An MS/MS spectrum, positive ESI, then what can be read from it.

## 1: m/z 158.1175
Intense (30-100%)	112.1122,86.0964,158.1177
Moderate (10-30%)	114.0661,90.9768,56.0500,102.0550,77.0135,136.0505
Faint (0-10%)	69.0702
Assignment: Likely formula C8H15NO2 ([M+H]+, ion C8H16NO2+). Class: Carboxylic acids and derivatives. Estimated probability 0.95. Elutes at 11.2 min.
Peak formulas, by exact mass: 56.0500 = C3H6N+ | 69.0702 = C5H9+ loss of C3H7NO2 | 86.0964 = C5H12N+ loss of C3H4O2 | 102.0550 = C4H8NO2+ loss of C4H8 | 112.1122 = C7H14N+ loss of CH2O2 | 158.1177 = C8H16NO2+ precursor

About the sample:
Species: Homo sapiens
Mass spectrometer: Q Exactive
Material: urine
Clinical group: no diabetes, overweight
Method: C18 RP-UHPLC, positive mode, Q Exactive
Project: IIN - Seed Urine Data
Keywords: Urine, Diabetes, Human
MassIVE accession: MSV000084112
